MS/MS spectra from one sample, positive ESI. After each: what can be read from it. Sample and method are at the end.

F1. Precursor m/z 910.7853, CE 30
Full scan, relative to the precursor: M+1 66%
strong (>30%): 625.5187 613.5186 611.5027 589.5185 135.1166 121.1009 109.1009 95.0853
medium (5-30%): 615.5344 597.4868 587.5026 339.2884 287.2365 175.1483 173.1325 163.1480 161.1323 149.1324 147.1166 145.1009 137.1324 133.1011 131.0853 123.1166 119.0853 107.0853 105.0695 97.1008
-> [M+NH4]+ of TG 55:6, C58H100O6 (rule-based lipid annotation). Elutes at 1244 s.
Peak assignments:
  95.0853 = C7H11+
  97.1008 = C7H13+
  105.0695 = C8H9+
  107.0853 = C8H11+
  109.1009 = C8H13+
  119.0853 = C9H11+
  121.1009 = C9H13+
  123.1166 = C9H15+
  131.0853 = C10H11+
  133.1011 = C10H13+
  135.1166 = C10H15+
  137.1324 = C10H17+
  145.1009 = C11H13+
  147.1166 = C11H15+
  149.1324 = C11H17+
  161.1323 = C12H17+
  163.1480 = C12H19+
  173.1325 = C13H17+
  175.1483 = C13H19+
  287.2365 = C20H31O+
  339.2884 = C21H39O3+
  587.5026 = C38H67O4+
  589.5185 = C38H69O4+
  597.4868 = C39H65O4+
  611.5027 = C40H67O4+
  613.5186 = C40H69O4+
  615.5344 = C40H71O4+
  625.5187 = C41H69O4+

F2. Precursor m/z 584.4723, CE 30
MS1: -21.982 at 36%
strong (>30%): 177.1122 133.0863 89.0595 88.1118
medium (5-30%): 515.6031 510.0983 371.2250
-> The ion is C30H66NO9+. Elutes at 1246 s.
Peak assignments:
  89.0595 = C4H9O2+
  133.0863 = C6H13O3+
  177.1122 = C8H17O4+

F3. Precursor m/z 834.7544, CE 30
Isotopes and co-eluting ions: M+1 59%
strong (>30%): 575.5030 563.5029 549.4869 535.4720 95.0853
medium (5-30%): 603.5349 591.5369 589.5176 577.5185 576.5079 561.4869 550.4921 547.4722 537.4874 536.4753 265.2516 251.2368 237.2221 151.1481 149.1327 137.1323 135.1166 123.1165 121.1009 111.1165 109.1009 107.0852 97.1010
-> Level 3: TG 49:2 | C52H96O6 | [M+NH4]+. Elutes at 1247 s.
Peak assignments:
  95.0853 = C7H11+
  97.1010 = C7H13+
  107.0852 = C8H11+
  109.1009 = C8H13+
  111.1165 = C8H15+
  121.1009 = C9H13+
  123.1165 = C9H15+
  135.1166 = C10H15+
  137.1323 = C10H17+
  149.1327 = C11H17+
  151.1481 = C11H19+
  251.2368 = C17H31O+
  265.2516 = C18H33O+
  535.4720 = C34H63O4+
  537.4874 = C34H65O4+
  547.4722 = C35H63O4+
  549.4869 = C35H65O4+
  561.4869 = C36H65O4+
  563.5029 = C36H67O4+
  575.5030 = C37H67O4+
  577.5185 = C37H69O4+
  589.5176 = C38H69O4+
  603.5349 = C39H71O4+

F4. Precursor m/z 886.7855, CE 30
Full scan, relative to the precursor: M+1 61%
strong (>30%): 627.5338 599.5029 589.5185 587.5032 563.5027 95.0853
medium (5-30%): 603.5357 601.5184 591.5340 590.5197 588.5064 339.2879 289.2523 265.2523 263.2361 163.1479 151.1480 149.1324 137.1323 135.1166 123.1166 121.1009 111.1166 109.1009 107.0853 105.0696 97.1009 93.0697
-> [M+NH4]+ of TG 53:4, C56H100O6 (rule-based lipid annotation). Elutes at 1250 s.
Peak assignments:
  93.0697 = C7H9+
  95.0853 = C7H11+
  97.1009 = C7H13+
  105.0696 = C8H9+
  107.0853 = C8H11+
  109.1009 = C8H13+
  111.1166 = C8H15+
  121.1009 = C9H13+
  123.1166 = C9H15+
  135.1166 = C10H15+
  137.1323 = C10H17+
  149.1324 = C11H17+
  151.1480 = C11H19+
  163.1479 = C12H19+
  263.2361 = C18H31O+
  265.2523 = C18H33O+
  289.2523 = C20H33O+
  339.2879 = C21H39O3+
  563.5027 = C36H67O4+
  587.5032 = C38H67O4+
  589.5185 = C38H69O4+
  591.5340 = C38H71O4+
  599.5029 = C39H67O4+
  601.5184 = C39H69O4+
  627.5338 = C41H71O4+

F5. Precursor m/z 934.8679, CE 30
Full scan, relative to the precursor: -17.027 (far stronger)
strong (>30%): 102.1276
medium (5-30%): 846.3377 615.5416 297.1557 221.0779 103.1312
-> Unknown. Elutes at 1251 s.

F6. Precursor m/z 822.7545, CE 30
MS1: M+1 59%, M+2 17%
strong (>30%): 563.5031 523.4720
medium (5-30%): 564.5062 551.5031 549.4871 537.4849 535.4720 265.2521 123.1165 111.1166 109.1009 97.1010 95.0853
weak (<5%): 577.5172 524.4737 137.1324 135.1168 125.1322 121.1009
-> Lipid: TG 48:1 (C51H96O6, [M+NH4]+). Only the total of carbons and double bonds is known. Elutes at 1252 s.
Peak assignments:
  95.0853 = C7H11+
  97.1010 = C7H13+
  109.1009 = C8H13+
  111.1166 = C8H15+
  123.1165 = C9H15+
  137.1324 = C10H17+
  265.2521 = C18H33O+
  523.4720 = C33H63O4+
  535.4720 = C34H63O4+
  549.4871 = C35H65O4+
  551.5031 = C35H67O4+
  563.5031 = C36H67O4+

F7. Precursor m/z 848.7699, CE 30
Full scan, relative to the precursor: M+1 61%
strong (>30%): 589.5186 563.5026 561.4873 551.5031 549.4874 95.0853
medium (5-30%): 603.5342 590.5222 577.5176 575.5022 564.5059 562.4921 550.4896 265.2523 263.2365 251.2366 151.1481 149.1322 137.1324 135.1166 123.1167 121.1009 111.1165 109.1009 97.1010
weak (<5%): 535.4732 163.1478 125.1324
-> [M+NH4]+ of TG 50:2, C53H98O6 (rule-based lipid annotation). Elutes at 1253 s.
Peak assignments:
  95.0853 = C7H11+
  97.1010 = C7H13+
  109.1009 = C8H13+
  111.1165 = C8H15+
  121.1009 = C9H13+
  123.1167 = C9H15+
  125.1324 = C9H17+
  135.1166 = C10H15+
  137.1324 = C10H17+
  149.1322 = C11H17+
  151.1481 = C11H19+
  163.1478 = C12H19+
  251.2366 = C17H31O+
  263.2365 = C18H31O+
  265.2523 = C18H33O+
  549.4874 = C35H65O4+
  551.5031 = C35H67O4+
  561.4873 = C36H65O4+
  563.5026 = C36H67O4+
  575.5022 = C37H67O4+
  577.5176 = C37H69O4+
  589.5186 = C38H69O4+
  603.5342 = C39H71O4+

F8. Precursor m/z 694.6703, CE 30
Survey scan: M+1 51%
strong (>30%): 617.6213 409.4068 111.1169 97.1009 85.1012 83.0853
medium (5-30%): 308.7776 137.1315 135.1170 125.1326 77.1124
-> The ion is C44H88NO4+. Elutes at 1255 s.
Peak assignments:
  83.0853 = C6H11+
  85.1012 = C6H13+
  97.1009 = C7H13+
  111.1169 = C8H15+
  125.1326 = C9H17+
  135.1170 = C10H15+
  137.1315 = C10H17+
  617.6213 = C42H81O2+

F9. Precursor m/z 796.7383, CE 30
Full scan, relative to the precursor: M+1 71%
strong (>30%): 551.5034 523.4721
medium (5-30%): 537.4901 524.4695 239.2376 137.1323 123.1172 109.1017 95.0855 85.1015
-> triacylglycerol; TG 46:0; C49H94O6; [M+NH4]+. Elutes at 1260 s.
Peak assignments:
  85.1015 = C6H13+
  95.0855 = C7H11+
  109.1017 = C8H13+
  123.1172 = C9H15+
  137.1323 = C10H17+
  523.4721 = C33H63O4+
  551.5034 = C35H67O4+

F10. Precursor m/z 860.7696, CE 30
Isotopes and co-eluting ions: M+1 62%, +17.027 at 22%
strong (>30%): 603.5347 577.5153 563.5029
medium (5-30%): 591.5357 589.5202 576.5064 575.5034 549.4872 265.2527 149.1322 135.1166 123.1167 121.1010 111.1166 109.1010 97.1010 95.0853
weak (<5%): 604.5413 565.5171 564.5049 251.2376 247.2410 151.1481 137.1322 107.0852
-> Lipid: TG 51:3 (C54H98O6, [M+NH4]+). Only the total of carbons and double bonds is known. Elutes at 1261 s.
Peak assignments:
  95.0853 = C7H11+
  97.1010 = C7H13+
  109.1010 = C8H13+
  111.1166 = C8H15+
  121.1010 = C9H13+
  123.1167 = C9H15+
  135.1166 = C10H15+
  137.1322 = C10H17+
  149.1322 = C11H17+
  151.1481 = C11H19+
  265.2527 = C18H33O+
  549.4872 = C35H65O4+
  563.5029 = C36H67O4+
  575.5034 = C37H67O4+
  603.5347 = C39H71O4+

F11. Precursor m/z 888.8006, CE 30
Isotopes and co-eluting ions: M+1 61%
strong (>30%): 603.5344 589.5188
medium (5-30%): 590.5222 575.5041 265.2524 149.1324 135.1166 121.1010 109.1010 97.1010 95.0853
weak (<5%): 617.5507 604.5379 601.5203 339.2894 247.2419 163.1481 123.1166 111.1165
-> triacylglycerol; TG 53:3; C56H102O6; [M+NH4]+. Only the total of carbons and double bonds is known. Elutes at 1264 s.
Peak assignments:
  95.0853 = C7H11+
  97.1010 = C7H13+
  109.1010 = C8H13+
  121.1010 = C9H13+
  123.1166 = C9H15+
  135.1166 = C10H15+
  149.1324 = C11H17+
  265.2524 = C18H33O+
  589.5188 = C38H69O4+
  603.5344 = C39H71O4+
  617.5507 = C40H73O4+

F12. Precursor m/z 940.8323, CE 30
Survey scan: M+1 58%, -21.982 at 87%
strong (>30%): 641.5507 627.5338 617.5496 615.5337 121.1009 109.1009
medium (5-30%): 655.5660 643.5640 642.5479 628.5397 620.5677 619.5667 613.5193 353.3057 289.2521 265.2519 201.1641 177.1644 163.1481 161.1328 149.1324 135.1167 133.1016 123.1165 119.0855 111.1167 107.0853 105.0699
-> Level 3: TG 57:5 | C60H106O6 | [M+NH4]+. Elutes at 1266 s.
Peak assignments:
  105.0699 = C8H9+
  107.0853 = C8H11+
  109.1009 = C8H13+
  111.1167 = C8H15+
  119.0855 = C9H11+
  121.1009 = C9H13+
  123.1165 = C9H15+
  133.1016 = C10H13+
  135.1167 = C10H15+
  149.1324 = C11H17+
  161.1328 = C12H17+
  163.1481 = C12H19+
  177.1644 = C13H21+
  201.1641 = C15H21+
  265.2519 = C18H33O+
  289.2521 = C20H33O+
  613.5193 = C40H69O4+
  615.5337 = C40H71O4+
  617.5496 = C40H73O4+
  627.5338 = C41H71O4+
  641.5507 = C42H73O4+
  643.5640 = C42H75O4+
  655.5660 = C43H75O4+

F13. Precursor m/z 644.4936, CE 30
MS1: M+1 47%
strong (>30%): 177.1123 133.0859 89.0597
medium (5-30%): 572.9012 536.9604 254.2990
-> Ion C32H70NO11+, likely [M+NH4]+ of C32H66O11; structure open. Elutes at 1266 s.
Chance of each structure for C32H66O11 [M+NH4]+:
  CCCCCCCCCCCCOCCOCCOCCOCCOCCOCCOCCOCCOCCOCCO: 0.45
  CCCCCCCCCCCCC(O)COCCOCCOCCOCCOCCOCCOCCOCCOCCO: 0.03
  not listed: 0.52
Peak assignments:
  89.0597 = C4H9O2+
  133.0859 = C6H13O3+
  177.1123 = C8H17O4+

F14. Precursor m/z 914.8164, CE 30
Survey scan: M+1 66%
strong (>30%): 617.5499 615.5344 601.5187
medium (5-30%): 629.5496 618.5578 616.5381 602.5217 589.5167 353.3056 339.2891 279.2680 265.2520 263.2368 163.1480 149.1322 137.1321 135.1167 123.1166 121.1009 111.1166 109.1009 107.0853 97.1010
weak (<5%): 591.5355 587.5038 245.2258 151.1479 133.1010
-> Level 3: TG 55:4 | C58H104O6 | [M+NH4]+. Elutes at 1267 s.
Peak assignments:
  97.1010 = C7H13+
  107.0853 = C8H11+
  109.1009 = C8H13+
  111.1166 = C8H15+
  121.1009 = C9H13+
  123.1166 = C9H15+
  133.1010 = C10H13+
  135.1167 = C10H15+
  137.1321 = C10H17+
  149.1322 = C11H17+
  151.1479 = C11H19+
  163.1480 = C12H19+
  245.2258 = C18H29+
  263.2368 = C18H31O+
  265.2520 = C18H33O+
  279.2680 = C19H35O+
  339.2891 = C21H39O3+
  587.5038 = C38H67O4+
  589.5167 = C38H69O4+
  601.5187 = C39H69O4+
  615.5344 = C40H71O4+
  617.5499 = C40H73O4+
  629.5496 = C41H73O4+

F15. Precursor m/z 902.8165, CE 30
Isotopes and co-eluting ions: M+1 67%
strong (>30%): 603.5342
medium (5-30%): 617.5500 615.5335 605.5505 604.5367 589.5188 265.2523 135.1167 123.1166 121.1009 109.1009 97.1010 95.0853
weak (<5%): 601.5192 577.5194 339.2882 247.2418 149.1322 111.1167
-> Level 3: TG 54:3 | C57H104O6 | [M+NH4]+. Elutes at 1268 s.
Peak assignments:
  95.0853 = C7H11+
  97.1010 = C7H13+
  109.1009 = C8H13+
  111.1167 = C8H15+
  121.1009 = C9H13+
  123.1166 = C9H15+
  135.1167 = C10H15+
  149.1322 = C11H17+
  265.2523 = C18H33O+
  589.5188 = C38H69O4+
  601.5192 = C39H69O4+
  603.5342 = C39H71O4+
  605.5505 = C39H73O4+
  615.5335 = C40H71O4+
  617.5500 = C40H73O4+

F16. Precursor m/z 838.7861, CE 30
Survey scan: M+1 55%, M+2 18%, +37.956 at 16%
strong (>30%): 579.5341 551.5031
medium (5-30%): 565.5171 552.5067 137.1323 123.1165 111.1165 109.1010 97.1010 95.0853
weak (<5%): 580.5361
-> Level 3: TG 49:0 | C52H100O6 | [M+NH4]+. Sum composition; the individual chains are not resolved. Elutes at 1270 s.
Peak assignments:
  95.0853 = C7H11+
  97.1010 = C7H13+
  109.1010 = C8H13+
  111.1165 = C8H15+
  123.1165 = C9H15+
  137.1323 = C10H17+
  551.5031 = C35H67O4+
  565.5171 = C36H69O4+
  579.5341 = C37H71O4+

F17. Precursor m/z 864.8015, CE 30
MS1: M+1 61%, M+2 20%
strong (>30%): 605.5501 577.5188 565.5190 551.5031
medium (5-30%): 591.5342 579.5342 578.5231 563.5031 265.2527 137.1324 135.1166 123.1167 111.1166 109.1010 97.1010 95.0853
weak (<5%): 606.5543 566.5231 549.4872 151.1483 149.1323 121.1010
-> Level 3: TG 51:1 | C54H102O6 | [M+NH4]+. Only the total of carbons and double bonds is known. Elutes at 1273 s.
Peak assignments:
  95.0853 = C7H11+
  97.1010 = C7H13+
  109.1010 = C8H13+
  111.1166 = C8H15+
  121.1010 = C9H13+
  123.1167 = C9H15+
  135.1166 = C10H15+
  137.1324 = C10H17+
  265.2527 = C18H33O+
  551.5031 = C35H67O4+
  563.5031 = C36H67O4+
  565.5190 = C36H69O4+
  577.5188 = C37H69O4+
  579.5342 = C37H71O4+
  591.5342 = C38H71O4+
  605.5501 = C39H73O4+

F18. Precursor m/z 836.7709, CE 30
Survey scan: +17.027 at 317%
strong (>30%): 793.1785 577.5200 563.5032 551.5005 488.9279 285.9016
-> [M+NH4]+ of TG 49:1, C52H98O6 (rule-based lipid annotation). Elutes at 1273 s.
Peak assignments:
  563.5032 = C36H67O4+

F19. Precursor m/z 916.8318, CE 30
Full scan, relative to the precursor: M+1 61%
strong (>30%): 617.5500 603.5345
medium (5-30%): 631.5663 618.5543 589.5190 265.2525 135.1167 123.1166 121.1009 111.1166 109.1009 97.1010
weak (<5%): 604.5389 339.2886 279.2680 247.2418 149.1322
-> Lipid: TG 55:3 (C58H106O6, [M+NH4]+). Elutes at 1276 s.
Peak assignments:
  97.1010 = C7H13+
  109.1009 = C8H13+
  111.1166 = C8H15+
  121.1009 = C9H13+
  123.1166 = C9H15+
  135.1167 = C10H15+
  149.1322 = C11H17+
  265.2525 = C18H33O+
  589.5190 = C38H69O4+
  603.5345 = C39H71O4+
  617.5500 = C40H73O4+
  631.5663 = C41H75O4+

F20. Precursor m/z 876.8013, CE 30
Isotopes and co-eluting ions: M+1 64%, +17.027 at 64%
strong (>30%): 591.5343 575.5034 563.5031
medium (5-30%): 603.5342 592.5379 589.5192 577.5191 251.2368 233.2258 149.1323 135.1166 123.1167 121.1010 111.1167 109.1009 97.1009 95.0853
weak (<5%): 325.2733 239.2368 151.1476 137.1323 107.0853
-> Lipid: TG 52:2 (C55H102O6, [M+NH4]+). Elutes at 1278 s.
Peak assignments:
  95.0853 = C7H11+
  97.1009 = C7H13+
  109.1009 = C8H13+
  111.1167 = C8H15+
  121.1010 = C9H13+
  123.1167 = C9H15+
  135.1166 = C10H15+
  137.1323 = C10H17+
  149.1323 = C11H17+
  233.2258 = C17H29+
  251.2368 = C17H31O+
  563.5031 = C36H67O4+
  575.5034 = C37H67O4+
  577.5191 = C37H69O4+
  589.5192 = C38H69O4+
  591.5343 = C38H71O4+
  603.5342 = C39H71O4+

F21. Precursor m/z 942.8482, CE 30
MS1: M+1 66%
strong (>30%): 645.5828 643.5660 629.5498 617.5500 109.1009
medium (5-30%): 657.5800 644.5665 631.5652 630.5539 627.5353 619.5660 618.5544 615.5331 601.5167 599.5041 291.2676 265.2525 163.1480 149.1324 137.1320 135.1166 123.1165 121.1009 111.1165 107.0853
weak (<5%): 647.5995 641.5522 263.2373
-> [M+NH4]+ of TG 57:4, C60H108O6 (rule-based lipid annotation). Elutes at 1278 s.
Peak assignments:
  107.0853 = C8H11+
  109.1009 = C8H13+
  111.1165 = C8H15+
  121.1009 = C9H13+
  123.1165 = C9H15+
  135.1166 = C10H15+
  137.1320 = C10H17+
  149.1324 = C11H17+
  163.1480 = C12H19+
  263.2373 = C18H31O+
  265.2525 = C18H33O+
  291.2676 = C20H35O+
  601.5167 = C39H69O4+
  615.5331 = C40H71O4+
  617.5500 = C40H73O4+
  619.5660 = C40H75O4+
  627.5353 = C41H71O4+
  629.5498 = C41H73O4+
  631.5652 = C41H75O4+
  643.5660 = C42H75O4+
  657.5800 = C43H77O4+

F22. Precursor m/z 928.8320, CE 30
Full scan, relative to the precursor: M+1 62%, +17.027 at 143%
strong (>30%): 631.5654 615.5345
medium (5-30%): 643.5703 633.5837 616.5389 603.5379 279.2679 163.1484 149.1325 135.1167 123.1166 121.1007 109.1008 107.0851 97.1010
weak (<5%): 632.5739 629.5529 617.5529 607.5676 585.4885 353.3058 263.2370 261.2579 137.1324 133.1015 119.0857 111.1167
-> [M+NH4]+ of TG 56:4, C59H106O6 (rule-based lipid annotation). Elutes at 1278 s.
Peak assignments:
  97.1010 = C7H13+
  107.0851 = C8H11+
  109.1008 = C8H13+
  111.1167 = C8H15+
  121.1007 = C9H13+
  123.1166 = C9H15+
  133.1015 = C10H13+
  135.1167 = C10H15+
  149.1325 = C11H17+
  163.1484 = C12H19+
  263.2370 = C18H31O+
  279.2679 = C19H35O+
  615.5345 = C40H71O4+
  631.5654 = C41H75O4+

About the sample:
Organism or sample type: Caenorhabditis elegans
Instrument: Thermo Orbitrap ID-X Tribrid
Study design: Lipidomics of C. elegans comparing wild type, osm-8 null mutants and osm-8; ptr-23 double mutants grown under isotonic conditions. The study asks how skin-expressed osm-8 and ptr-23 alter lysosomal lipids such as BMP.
Medium: NGM plates with OP50, 51 mM NaCl
Method: positive mode lipidomics, C18
Time: day 1 adult
Genotype: wild type
Material: whole worms (day 1 adults)
Dataset: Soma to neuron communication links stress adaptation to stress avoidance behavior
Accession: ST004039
